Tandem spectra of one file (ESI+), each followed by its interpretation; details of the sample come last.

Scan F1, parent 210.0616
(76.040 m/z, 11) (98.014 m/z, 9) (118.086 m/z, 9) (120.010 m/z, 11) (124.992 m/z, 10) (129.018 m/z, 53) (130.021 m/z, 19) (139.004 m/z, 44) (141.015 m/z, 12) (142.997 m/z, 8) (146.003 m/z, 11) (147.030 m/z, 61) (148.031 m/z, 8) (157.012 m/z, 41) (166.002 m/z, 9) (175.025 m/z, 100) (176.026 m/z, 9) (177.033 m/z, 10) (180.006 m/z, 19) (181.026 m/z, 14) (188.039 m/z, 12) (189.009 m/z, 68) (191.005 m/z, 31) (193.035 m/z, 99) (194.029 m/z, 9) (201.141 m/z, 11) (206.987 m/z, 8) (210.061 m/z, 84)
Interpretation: Composition C6H12NO7+; not identified further. Confidence 0.94. tR 0.3 min.
Chance of each structure for C6H8O7 [M+NH4]+: 25% Citric acid, O=C(O)CC(O)(CC(=O)O)C(=O)O; 75% not listed
Fragment ions: m/z 210.061 C6H12NO7+ (precursor); m/z 194.029 C5H8NO7+ loss of CH4; m/z 193.035 C6H9O7+ loss of NH3; m/z 175.025 C6H7O6+ loss of H2O + NH3; m/z 157.012 C6H5O5+ loss of 2 H2O + NH3; m/z 147.030 C5H7O5+ loss of CH5NO2; m/z 142.997 C5H3O5+ loss of CH9NO2; m/z 129.018 C5H5O4+ loss of CH7NO3; m/z 76.040 C2H6NO2+ loss of C4H6O5

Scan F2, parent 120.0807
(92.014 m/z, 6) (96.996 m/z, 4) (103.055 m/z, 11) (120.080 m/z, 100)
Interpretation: Composition C8H10N+; not identified further. Confidence 0.97. tR 0.8 min.
Fragment ions: m/z 120.080 C8H10N+ (precursor); m/z 103.055 C8H7+ loss of NH3

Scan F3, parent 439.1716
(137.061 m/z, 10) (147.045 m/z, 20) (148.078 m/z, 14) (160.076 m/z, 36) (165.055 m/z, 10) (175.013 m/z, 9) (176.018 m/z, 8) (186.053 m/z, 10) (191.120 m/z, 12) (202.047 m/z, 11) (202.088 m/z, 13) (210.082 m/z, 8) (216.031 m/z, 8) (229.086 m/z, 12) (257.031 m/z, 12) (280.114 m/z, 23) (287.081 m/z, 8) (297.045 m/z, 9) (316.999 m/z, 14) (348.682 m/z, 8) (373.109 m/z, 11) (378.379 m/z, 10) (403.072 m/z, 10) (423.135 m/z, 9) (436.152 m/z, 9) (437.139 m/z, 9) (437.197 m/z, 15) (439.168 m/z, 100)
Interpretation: Not annotated. tR 1.2 min.

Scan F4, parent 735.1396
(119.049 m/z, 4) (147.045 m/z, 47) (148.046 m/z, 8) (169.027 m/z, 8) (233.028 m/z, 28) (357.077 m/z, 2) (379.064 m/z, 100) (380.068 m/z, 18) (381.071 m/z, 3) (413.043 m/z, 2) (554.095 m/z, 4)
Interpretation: Composition C30H32NaO20+; not identified further. Confidence 0.98. tR 1.4 min.
Fragment ions: m/z 233.028 C6H10NaO8+; m/z 169.027 C9H6NaO2+; m/z 147.045 C9H7O2+; m/z 119.049 C8H7O+

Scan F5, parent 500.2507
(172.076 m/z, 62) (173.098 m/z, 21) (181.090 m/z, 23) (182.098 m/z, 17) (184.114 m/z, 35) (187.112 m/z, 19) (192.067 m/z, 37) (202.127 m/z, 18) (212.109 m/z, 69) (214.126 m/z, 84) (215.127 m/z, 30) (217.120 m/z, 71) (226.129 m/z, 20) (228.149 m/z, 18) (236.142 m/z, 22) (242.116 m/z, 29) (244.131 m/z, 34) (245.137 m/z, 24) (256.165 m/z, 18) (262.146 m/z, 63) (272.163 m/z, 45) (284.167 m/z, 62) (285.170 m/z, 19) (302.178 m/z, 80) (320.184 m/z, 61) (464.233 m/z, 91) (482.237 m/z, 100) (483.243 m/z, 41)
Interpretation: Likely formula C24H37NO10 ([M+H]+, ion C24H38NO10+). Confidence 0.93. tR 1.9 min.
Fragment ions: m/z 482.237 C24H36NO9+ loss of H2O; m/z 464.233 C24H34NO8+ loss of 2 H2O; m/z 302.178 C18H24NO3+ loss of C6H14O7; m/z 262.146 C15H20NO3+; m/z 226.129 C8H20NO6+; m/z 212.109 C14H14NO+; m/z 192.067 C10H10NO3+; m/z 187.112 C13H15O+; m/z 184.114 C13H14N+; m/z 182.098 C13H12N+; m/z 173.098 C12H13O+; m/z 172.076 C11H10NO+

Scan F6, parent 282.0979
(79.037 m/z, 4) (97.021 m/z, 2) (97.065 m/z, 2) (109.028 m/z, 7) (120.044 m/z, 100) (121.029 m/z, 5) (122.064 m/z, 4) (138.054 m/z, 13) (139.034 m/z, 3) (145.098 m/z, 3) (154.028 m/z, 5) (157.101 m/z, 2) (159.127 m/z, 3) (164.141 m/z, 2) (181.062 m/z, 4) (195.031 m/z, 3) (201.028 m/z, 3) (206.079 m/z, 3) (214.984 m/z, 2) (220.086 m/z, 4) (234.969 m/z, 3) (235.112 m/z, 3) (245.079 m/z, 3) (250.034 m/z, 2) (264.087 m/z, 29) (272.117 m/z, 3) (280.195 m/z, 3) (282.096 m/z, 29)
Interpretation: Composition C13H16NO6+; not identified further. Confidence 1.00. tR 2.0 min.
Fragment ions: m/z 282.096 C13H16NO6+ (precursor); m/z 264.087 C13H14NO5+ loss of H2O; m/z 121.029 C7H5O2+ loss of C6H11NO4; m/z 120.044 C7H6NO+ loss of C6H10O5; m/z 109.028 C6H5O2+ loss of C7H11NO4

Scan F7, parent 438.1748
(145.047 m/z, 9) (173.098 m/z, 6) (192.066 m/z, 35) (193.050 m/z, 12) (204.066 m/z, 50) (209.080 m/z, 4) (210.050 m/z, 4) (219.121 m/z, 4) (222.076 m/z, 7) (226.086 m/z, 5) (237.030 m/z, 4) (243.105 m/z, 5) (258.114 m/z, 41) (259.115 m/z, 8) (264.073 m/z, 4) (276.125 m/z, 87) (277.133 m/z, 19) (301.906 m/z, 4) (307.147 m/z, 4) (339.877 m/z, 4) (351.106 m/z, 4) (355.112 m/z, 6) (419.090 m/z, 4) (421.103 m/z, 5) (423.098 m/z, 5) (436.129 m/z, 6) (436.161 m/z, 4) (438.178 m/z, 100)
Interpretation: Likely formula C21H27NO9 ([M+H]+, ion C21H28NO9+). Likely class: Quinolines and derivatives. Confidence 0.90. tR 2.0 min.
Fragment ions: m/z 438.178 C21H28NO9+ (precursor); m/z 351.106 C17H19O8+ loss of C4H9NO; m/z 276.125 C15H18NO4+ loss of C6H10O5; m/z 264.073 C9H14NO8+ loss of C12H14O; m/z 258.114 C15H16NO3+ loss of C6H12O6; m/z 226.086 C14H12NO2+; m/z 222.076 C11H12NO4+; m/z 209.080 C11H13O4+; m/z 204.066 C11H10NO3+; m/z 193.050 C10H9O4+; m/z 192.066 C10H10NO3+; m/z 173.098 C12H13O+

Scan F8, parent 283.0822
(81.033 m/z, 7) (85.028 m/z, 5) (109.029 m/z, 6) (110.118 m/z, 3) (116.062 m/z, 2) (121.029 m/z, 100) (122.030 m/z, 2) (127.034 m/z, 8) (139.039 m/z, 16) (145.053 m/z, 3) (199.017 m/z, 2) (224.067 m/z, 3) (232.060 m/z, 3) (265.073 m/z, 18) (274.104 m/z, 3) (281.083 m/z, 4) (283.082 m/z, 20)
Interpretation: Composition C13H15O7+; not identified further. Confidence 1.00. tR 2.2 min.
Fragment ions: m/z 283.082 C13H15O7+ (precursor); m/z 265.073 C13H13O6+ loss of H2O; m/z 139.039 C7H7O3+ loss of C6H8O4; m/z 121.029 C7H5O2+ loss of C6H10O5; m/z 109.029 C6H5O2+ loss of C7H10O5; m/z 85.028 C4H5O2+ loss of C9H10O5; m/z 81.033 C5H5O+

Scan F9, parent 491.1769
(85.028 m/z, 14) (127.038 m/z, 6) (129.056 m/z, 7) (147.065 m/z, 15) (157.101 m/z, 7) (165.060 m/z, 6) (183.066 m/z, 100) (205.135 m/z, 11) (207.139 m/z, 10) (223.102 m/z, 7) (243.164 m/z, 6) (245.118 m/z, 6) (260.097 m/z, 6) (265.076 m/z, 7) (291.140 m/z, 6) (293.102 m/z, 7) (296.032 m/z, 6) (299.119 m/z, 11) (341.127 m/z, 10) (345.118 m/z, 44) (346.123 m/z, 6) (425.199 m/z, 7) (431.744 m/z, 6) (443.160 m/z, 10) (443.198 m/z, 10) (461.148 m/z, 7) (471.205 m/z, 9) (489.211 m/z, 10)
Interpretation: Composition C21H31O13+; not identified further. Likely class: Organooxygen compounds. Confidence 0.96. tR 2.3 min.
Fragment ions: m/z 443.160 C20H27O11+ loss of CH4O2; m/z 345.118 C15H21O9+ loss of C6H10O4; m/z 341.127 C16H21O8+ loss of C5H10O5; m/z 293.102 C15H17O6+ loss of C6H14O7; m/z 291.140 C20H19O2+; m/z 245.118 C15H17O3+; m/z 207.139 C13H19O2+; m/z 183.066 C9H11O4+; m/z 157.101 C12H13+; m/z 147.065 C6H11O4+; m/z 129.056 C6H9O3+; m/z 127.038 C6H7O3+; m/z 85.028 C4H5O2+

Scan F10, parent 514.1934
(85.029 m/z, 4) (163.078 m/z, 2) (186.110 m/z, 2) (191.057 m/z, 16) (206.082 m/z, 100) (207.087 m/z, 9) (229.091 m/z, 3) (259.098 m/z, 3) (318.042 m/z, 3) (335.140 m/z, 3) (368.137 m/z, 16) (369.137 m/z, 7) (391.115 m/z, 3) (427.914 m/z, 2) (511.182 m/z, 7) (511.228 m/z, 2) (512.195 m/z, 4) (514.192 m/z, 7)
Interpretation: Likely formula C23H31NO12 ([M+H]+, ion C23H32NO12+). Likely class: Quinolines and derivatives. Confidence 0.93. tR 2.4 min.
Chance of each structure for C23H31NO12 [M+H]+: 14% COc1cc(=O)n(C)c2c(OC3OC(COC4OC(C)C(O)C(O)C4O)C(O)C(O)C3O)cccc12 (in silico); 86% not listed
Fragment ions: m/z 514.192 C23H32NO12+ (precursor); m/z 368.137 C17H22NO8+ loss of C6H10O4; m/z 206.082 C11H12NO3+; m/z 191.057 C7H11O6+

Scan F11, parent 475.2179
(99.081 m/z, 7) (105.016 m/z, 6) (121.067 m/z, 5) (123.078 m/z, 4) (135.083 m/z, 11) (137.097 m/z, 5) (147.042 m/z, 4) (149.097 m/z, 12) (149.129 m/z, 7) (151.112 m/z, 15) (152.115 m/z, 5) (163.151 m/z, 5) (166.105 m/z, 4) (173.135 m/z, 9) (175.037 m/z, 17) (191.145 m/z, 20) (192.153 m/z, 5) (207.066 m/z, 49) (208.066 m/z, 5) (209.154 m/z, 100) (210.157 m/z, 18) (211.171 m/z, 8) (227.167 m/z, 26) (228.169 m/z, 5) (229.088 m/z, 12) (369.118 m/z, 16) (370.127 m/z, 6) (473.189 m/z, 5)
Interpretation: Likely formula C22H34O11 ([M+H]+, ion C22H35O11+). Confidence 0.92. tR 2.5 min.
Fragment ions: m/z 229.088 C14H13O3+; m/z 227.167 C13H23O3+; m/z 211.171 C13H23O2+; m/z 209.154 C13H21O2+; m/z 207.066 C11H11O4+; m/z 191.145 C13H19O+; m/z 173.135 C13H17+; m/z 151.112 C10H15O+; m/z 149.097 C10H13O+; m/z 137.097 C9H13O+; m/z 99.081 C6H11O+

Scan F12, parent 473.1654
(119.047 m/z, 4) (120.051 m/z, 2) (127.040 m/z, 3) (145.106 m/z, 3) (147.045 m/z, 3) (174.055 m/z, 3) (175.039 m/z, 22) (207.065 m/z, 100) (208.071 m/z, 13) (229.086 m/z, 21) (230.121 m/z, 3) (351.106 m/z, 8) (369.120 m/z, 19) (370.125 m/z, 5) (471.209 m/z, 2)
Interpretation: Likely formula C21H28O12 ([M+H]+, ion C21H29O12+). Likely class: Cinnamic acids and derivatives. Confidence 0.96. tR 2.8 min.
Chance of each structure for C21H28O12 [M+H]+: 52% COc1cc(C=CC(=O)OCC2OC(OC(C)(C)C(=O)O)C(O)C(O)C2O)cc(OC)c1O; 48% not listed
Fragment ions: m/z 369.120 C17H21O9+ loss of C4H8O3; m/z 351.106 C17H19O8+ loss of C4H10O4; m/z 229.086 C14H13O3+; m/z 207.065 C11H11O4+; m/z 175.039 C10H7O3+

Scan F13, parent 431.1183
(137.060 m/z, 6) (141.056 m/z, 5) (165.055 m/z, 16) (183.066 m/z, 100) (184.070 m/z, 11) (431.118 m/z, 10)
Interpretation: Likely formula C18H22O12 ([M+H]+, ion C18H23O12+). Likely class: Organooxygen compounds. Confidence 0.93. tR 2.9 min.
Fragment ions: m/z 431.118 C18H23O12+ (precursor); m/z 183.066 C9H11O4+; m/z 165.055 C9H9O3+; m/z 141.056 C7H9O3+; m/z 137.060 C8H9O2+

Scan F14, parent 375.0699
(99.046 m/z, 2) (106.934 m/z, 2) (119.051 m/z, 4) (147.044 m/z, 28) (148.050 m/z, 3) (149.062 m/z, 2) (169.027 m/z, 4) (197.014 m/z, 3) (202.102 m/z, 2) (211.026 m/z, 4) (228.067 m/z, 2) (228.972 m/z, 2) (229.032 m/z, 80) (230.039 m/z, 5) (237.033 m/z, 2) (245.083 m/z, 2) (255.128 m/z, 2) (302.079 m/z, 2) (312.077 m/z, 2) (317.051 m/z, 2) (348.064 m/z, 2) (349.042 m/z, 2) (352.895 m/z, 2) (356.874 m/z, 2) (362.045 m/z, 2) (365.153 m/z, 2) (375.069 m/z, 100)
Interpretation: Likely formula C16H16O9 ([M+Na]+, ion C16H16NaO9+). Confidence 0.95. tR 2.9 min.
Chance of each structure for C16H16O9 [M+Na]+: 10% COC(=O)C(CC(=O)O)C(OC(=O)C=Cc1ccc(O)cc1)C(=O)O (in silico); 9% COC(=O)CC(C(=O)O)C(OC(=O)C=Cc1ccc(O)cc1)C(=O)O; 81% not listed
Fragment ions: m/z 375.069 C16H16NaO9+ (precursor); m/z 229.032 C7H10NaO7+ loss of C9H6O2; m/z 211.026 C9H7O6+ loss of C7H9NaO3; m/z 169.027 C9H6NaO2+; m/z 147.044 C9H7O2+; m/z 119.051 C8H7O+

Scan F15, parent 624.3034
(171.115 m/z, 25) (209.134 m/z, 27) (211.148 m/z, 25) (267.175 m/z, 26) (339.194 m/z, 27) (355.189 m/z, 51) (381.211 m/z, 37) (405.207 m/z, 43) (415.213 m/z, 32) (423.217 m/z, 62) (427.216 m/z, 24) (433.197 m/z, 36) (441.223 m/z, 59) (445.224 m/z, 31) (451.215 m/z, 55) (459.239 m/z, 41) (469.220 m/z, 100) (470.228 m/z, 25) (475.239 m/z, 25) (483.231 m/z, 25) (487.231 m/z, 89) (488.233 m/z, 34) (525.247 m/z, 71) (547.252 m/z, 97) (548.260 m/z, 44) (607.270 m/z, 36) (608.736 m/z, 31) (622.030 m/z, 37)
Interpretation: Composition C31H46NO12+; not identified further. Confidence 0.99. tR 3.7 min.
Fragment ions: m/z 547.252 C29H39O10+ loss of C2H7NO2; m/z 525.247 C30H37O8+ loss of CH9NO4; m/z 487.231 C27H35O8+ loss of C4H11NO4; m/z 470.228 C19H36NO12+ loss of C12H10; m/z 459.239 C26H35O7+ loss of C5H11NO5; m/z 451.215 C20H35O11+ loss of C11H11NO; m/z 445.224 C25H33O7+ loss of C6H13NO5; m/z 415.213 C24H31O6+; m/z 355.189 C22H27O4+; m/z 339.194 C22H27O3+; m/z 267.175 C19H23O+; m/z 211.148 C16H19+; m/z 209.134 C16H17+

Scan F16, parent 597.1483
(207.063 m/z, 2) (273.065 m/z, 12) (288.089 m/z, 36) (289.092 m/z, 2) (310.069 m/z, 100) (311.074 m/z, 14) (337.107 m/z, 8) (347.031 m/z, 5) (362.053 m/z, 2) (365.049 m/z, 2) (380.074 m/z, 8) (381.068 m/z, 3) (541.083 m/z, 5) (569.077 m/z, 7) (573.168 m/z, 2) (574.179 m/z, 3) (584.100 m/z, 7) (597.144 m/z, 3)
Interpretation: Composition C30H26N2NaO10+; not identified further. Confidence 0.96. tR 4.2 min.
Fragment ions: m/z 597.144 C30H26N2NaO10+ (precursor); m/z 541.083 C26H18N2NaO10+ loss of C4H8; m/z 288.089 C15H14NO5+

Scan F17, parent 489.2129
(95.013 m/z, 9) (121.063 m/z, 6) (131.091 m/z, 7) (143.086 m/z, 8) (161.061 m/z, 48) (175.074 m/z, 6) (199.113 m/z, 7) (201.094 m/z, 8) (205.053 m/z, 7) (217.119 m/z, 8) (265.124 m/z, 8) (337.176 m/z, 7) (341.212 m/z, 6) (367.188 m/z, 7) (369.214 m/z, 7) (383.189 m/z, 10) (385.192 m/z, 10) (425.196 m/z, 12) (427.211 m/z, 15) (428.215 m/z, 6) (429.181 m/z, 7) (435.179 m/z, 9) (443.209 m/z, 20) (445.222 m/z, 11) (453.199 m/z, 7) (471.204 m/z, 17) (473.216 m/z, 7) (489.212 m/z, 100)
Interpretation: Likely formula C26H32O9 ([M+H]+, ion C26H33O9+). Confidence 0.97. tR 4.3 min.
Chance of each structure for C26H32O9 [M+H]+: 7% isolimonoic acid, CC1(C)OCC2(C(O)CC(=O)O)C1CC(=O)C1(C)C2CCC2(C)C(c3ccoc3)OC(=O)C3OC321; 3% CC1(C)OC(CC(=O)O)C2(CO)C1CC(=O)C1(C)C2CCC2(C)C(c3ccoc3)OC(=O)C3OC321; 3% CC1(C)OC(=O)CC(O)C2(C)C1CC(=O)C1(C)C2C(O)CC2(C)C(c3ccoc3)OC(=O)C3OC321; 87% not listed
Fragment ions: m/z 489.212 C26H33O9+ (precursor); m/z 471.204 C26H31O8+ loss of H2O; m/z 445.222 C25H33O7+ loss of CO2; m/z 443.209 C25H31O7+ loss of CH2O2; m/z 435.179 C26H27O6+ loss of 3 H2O; m/z 427.211 C25H31O6+ loss of CH2O3; m/z 425.196 C25H29O6+ loss of CH2O2 + H2O; m/z 383.189 C23H27O5+ loss of C3H6O4; m/z 341.212 C22H29O3+ loss of C4H4O6; m/z 265.124 C18H17O2+; m/z 199.113 C14H15O+; m/z 161.061 C10H9O2+; m/z 143.086 C11H11+; m/z 95.013 C5H3O2+

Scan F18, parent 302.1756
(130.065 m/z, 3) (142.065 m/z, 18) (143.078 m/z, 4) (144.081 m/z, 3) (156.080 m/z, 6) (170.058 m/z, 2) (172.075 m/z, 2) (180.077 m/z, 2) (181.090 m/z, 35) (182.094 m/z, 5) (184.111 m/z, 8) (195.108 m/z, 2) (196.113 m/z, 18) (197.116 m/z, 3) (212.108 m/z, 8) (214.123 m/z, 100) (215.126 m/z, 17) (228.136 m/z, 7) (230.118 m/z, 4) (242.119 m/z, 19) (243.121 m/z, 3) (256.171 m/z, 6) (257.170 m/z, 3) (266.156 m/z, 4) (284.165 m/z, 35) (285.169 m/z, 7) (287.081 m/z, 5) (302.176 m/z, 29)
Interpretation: Composition C18H24NO3+; not identified further. Likely class: Indoles and derivatives. Confidence 1.00. tR 4.5 min.
Fragment ions: m/z 302.176 C18H24NO3+ (precursor); m/z 284.165 C18H22NO2+ loss of H2O; m/z 256.171 C17H22NO+ loss of CH2O2; m/z 242.119 C15H16NO2+ loss of C3H8O; m/z 230.118 C14H16NO2+ loss of C4H8O; m/z 214.123 C14H16NO+ loss of C4H8O2; m/z 212.108 C14H14NO+ loss of C4H10O2; m/z 196.113 C14H14N+ loss of C4H10O3; m/z 184.111 C13H14N+ loss of C5H10O3; m/z 156.080 C11H10N+ loss of C7H14O3; m/z 142.065 C10H8N+ loss of C8H16O3

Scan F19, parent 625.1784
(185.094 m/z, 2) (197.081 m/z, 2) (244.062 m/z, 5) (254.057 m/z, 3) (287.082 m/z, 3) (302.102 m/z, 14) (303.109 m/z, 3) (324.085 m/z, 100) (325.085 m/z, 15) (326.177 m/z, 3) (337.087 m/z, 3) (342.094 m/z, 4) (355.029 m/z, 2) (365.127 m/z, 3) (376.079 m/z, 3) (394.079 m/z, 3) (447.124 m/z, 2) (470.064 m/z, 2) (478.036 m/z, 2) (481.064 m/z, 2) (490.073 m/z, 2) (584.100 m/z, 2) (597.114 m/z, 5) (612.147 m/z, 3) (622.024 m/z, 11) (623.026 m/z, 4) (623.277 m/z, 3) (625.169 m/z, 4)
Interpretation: Composition C32H30N2NaO10+; not identified further. Confidence 0.98. tR 4.9 min.
Fragment ions: m/z 244.062 C13H10NO4+

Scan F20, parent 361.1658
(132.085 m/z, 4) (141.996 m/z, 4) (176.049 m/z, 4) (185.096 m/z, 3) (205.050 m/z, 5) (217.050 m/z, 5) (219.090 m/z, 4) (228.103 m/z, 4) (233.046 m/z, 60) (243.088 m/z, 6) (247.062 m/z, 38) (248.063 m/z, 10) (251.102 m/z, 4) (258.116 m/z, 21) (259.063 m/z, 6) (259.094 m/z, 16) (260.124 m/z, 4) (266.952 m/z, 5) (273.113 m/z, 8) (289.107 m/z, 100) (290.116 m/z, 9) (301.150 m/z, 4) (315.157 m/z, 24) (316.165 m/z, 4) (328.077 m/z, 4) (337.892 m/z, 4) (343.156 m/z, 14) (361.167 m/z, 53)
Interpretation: Likely formula C20H24O6 ([M+H]+, ion C20H25O6+). Confidence 0.93. tR 5.0 min.
Fragment ions: m/z 361.167 C20H25O6+ (precursor); m/z 343.156 C20H23O5+ loss of H2O; m/z 289.107 C16H17O5+ loss of C4H8O; m/z 273.113 C16H17O4+ loss of C4H8O2; m/z 259.063 C14H11O5+ loss of C6H14O; m/z 247.062 C13H11O5+ loss of C7H14O; m/z 243.088 C11H15O6+ loss of C9H10; m/z 233.046 C12H9O5+ loss of C8H16O; m/z 217.050 C12H9O4+ loss of C8H16O2; m/z 205.050 C11H9O4+ loss of C9H16O2

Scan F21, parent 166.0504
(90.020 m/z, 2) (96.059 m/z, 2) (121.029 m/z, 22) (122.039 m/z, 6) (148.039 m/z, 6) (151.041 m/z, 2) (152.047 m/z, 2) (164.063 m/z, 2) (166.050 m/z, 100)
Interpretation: Likely formula C8H7NO3 ([M+H]+, ion C8H8NO3+). Confidence 0.79. tR 5.4 min.
Fragment ions: m/z 166.050 C8H8NO3+ (precursor); m/z 148.039 C8H6NO2+ loss of H2O; m/z 121.029 C7H5O2+ loss of CH3NO; m/z 90.020 C2H4NO3+ loss of C6H4

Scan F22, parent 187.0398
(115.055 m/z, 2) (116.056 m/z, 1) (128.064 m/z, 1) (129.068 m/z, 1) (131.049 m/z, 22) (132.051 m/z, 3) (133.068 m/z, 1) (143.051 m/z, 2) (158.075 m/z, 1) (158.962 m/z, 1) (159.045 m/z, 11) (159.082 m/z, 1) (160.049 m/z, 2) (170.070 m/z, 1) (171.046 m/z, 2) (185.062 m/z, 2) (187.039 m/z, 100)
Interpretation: Likely formula C11H6O3 ([M+H]+, ion C11H7O3+). Likely class: Coumarins and derivatives. Confidence 0.96. tR 5.5 min.
Fragment ions: m/z 187.039 C11H7O3+ (precursor); m/z 159.045 C10H7O2+ loss of CO; m/z 143.051 C10H7O+ loss of CO2; m/z 131.049 C9H7O+ loss of C2O2; m/z 115.055 C9H7+ loss of C2O3

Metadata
Organism or sample type: Citrus sinensis
Mass spectrometer: maXis 4G
Preparation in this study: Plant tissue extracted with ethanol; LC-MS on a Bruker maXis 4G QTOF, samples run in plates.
Genotype: rootstock: Swingle
Strain: Hamlin
Material: Roots
Hlb disease rating: 1
Project: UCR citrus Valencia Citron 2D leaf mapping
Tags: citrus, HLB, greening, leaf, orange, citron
